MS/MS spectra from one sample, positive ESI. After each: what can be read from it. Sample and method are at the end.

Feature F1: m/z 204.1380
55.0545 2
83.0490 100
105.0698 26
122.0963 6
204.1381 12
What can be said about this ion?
The ion is C13H18NO+. Confidence 1.00. Elutes at 8.2 min.
Assigned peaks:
- 83.0490 C5H7O+
- 105.0698 C8H9+ (loss of C5H9NO)
- 122.0963 C8H12N+ (loss of C5H6O)
- 204.1381 C13H18NO+ precursor

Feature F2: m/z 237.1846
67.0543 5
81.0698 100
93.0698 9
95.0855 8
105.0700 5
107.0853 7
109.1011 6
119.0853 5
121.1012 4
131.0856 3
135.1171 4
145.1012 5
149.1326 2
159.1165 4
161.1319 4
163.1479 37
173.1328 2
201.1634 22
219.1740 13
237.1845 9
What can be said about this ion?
Ion C15H25O2+, likely [M+H]+ of C15H24O2; structure open. Confidence 0.77. Elutes at 8.3 min.
Assigned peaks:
- 67.0543 C5H7+
- 81.0698 C6H9+
- 93.0698 C7H9+
- 95.0855 C7H11+
- 105.0700 C8H9+
- 107.0853 C8H11+
- 109.1011 C8H13+
- 119.0853 C9H11+
- 159.1165 C12H15+ (loss of C3H10O2)
- 163.1479 C12H19+ (loss of C3H6O2)
- 201.1634 C15H21+ (loss of 2 H2O)
- 219.1740 C15H23O+ (loss of H2O)
- 237.1845 C15H25O2+ precursor

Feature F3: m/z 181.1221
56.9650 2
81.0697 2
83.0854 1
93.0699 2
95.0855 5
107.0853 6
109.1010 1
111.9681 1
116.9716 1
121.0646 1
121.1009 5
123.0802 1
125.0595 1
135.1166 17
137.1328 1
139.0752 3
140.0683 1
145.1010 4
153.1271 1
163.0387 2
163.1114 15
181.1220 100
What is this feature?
Level 2: Dihydroactinidiolide | C11H16O2 | [M+H]+ | CC1(C)CCCC2(C)OC(=O)C=C12. Belongs to Benzofurans. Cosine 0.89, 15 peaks. Elutes at 8.4 min.
Assigned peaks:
- 81.0697 C6H9+
- 93.0699 C7H9+ (loss of C4H8O2)
- 95.0855 C7H11+ (loss of C4H6O2)
- 107.0853 C8H11+ (loss of C3H6O2)
- 109.1010 C8H13+ (loss of C3H4O2)
- 121.1009 C9H13+ (loss of C2H4O2)
- 123.0802 C8H11O+ (loss of C3H6O)
- 125.0595 C7H9O2+ (loss of C4H8)
- 135.1166 C10H15+ (loss of CH2O2)
- 137.1328 C10H17+ (loss of CO2)
- 139.0752 C8H11O2+ (loss of C3H6)
- 145.1010 C11H13+ (loss of 2 H2O)
- 153.1271 C10H17O+ (loss of CO)
- 163.1114 C11H15O+ (loss of H2O)
- 181.1220 C11H17O2+ precursor

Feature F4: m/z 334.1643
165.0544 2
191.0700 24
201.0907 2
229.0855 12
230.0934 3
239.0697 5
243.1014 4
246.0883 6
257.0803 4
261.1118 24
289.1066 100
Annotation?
The ion is C18H24NO5+. Confidence 0.99. Elutes at 8.4 min.
Assigned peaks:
- 191.0700 C11H11O3+
- 229.0855 C14H13O3+
- 239.0697 C15H11O3+ (loss of C3H13NO2)
- 243.1014 C15H15O3+ (loss of C3H9NO2)
- 257.0803 C15H13O4+ (loss of C3H11NO)
- 261.1118 C15H17O4+ (loss of C3H7NO)
- 289.1066 C16H17O5+ (loss of C2H7N)

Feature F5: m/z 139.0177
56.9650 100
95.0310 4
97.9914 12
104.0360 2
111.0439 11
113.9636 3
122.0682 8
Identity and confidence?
Not annotated. Elutes at 8.4 min.

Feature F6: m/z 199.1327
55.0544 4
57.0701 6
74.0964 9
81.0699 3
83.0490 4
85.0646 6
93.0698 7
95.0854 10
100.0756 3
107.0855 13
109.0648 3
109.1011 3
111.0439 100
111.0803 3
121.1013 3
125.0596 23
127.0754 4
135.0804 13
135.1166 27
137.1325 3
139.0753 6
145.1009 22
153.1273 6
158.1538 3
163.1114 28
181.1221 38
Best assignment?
The ion is C11H19O3+. Confidence 1.00. Elutes at 8.5 min.
Assigned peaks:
- 57.0701 C4H9+
- 85.0646 C5H9O+
- 93.0698 C7H9+
- 95.0854 C7H11+
- 107.0855 C8H11+ (loss of C3H8O3)
- 111.0439 C6H7O2+ (loss of C5H12O)
- 125.0596 C7H9O2+ (loss of C4H10O)
- 135.0804 C9H11O+ (loss of C2H8O2)
- 135.1166 C10H15+ (loss of CH2O2 + H2O)
- 139.0753 C8H11O2+ (loss of C3H8O)
- 145.1009 C11H13+ (loss of 3 H2O)
- 153.1273 C10H17O+ (loss of CH2O2)
- 163.1114 C11H15O+ (loss of 2 H2O)
- 181.1221 C11H17O2+ (loss of H2O)

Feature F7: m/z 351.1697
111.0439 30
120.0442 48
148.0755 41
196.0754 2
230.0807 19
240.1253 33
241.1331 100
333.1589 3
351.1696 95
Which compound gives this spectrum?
Ion C21H23N2O3+, likely [M+H]+ of C21H22N2O3; structure open. Class: Benzene and substituted derivatives. Confidence 0.89. Elutes at 8.6 min.
Assigned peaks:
- 111.0439 C6H7O2+
- 120.0442 C7H6NO+
- 148.0755 C9H10NO+
- 230.0807 C13H12NO3+
- 240.1253 C15H16N2O+•
- 241.1331 C15H17N2O+
- 351.1696 C21H23N2O3+ precursor

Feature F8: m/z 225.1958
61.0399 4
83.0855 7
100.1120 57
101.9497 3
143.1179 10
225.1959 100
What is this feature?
C13H24N2O, seen as [M+H]+; assigned to Dicyclohexylurea, O=C(NC1CCCCC1)NC1CCCCC1. Class: Organic carbonic acids and derivatives. Confidence 0.97. Elutes at 8.9 min.
Ranked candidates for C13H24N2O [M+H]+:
- 97% Dicyclohexylurea, O=C(NC1CCCCC1)NC1CCCCC1
- 3% other
Assigned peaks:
- 83.0855 C6H11+ (piece *C1CCCCC1)
- 100.1120 C6H14N+ (piece *NC1CCCCC1)
- 143.1179 C7H15N2O+ (piece *NC(=O)NC1CCCCC1)
- 225.1959 C13H25N2O+ precursor

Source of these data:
Organism or sample type: Nicotiana benthamiana
Instrument: Q Exactive
Study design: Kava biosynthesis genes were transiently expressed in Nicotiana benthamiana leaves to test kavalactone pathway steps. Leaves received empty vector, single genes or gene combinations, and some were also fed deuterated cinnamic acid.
Treatment: fed cinnamic acid-d6
Genotype: transient expression of PmSPS1, KOMT1 and CYP719A26
Project: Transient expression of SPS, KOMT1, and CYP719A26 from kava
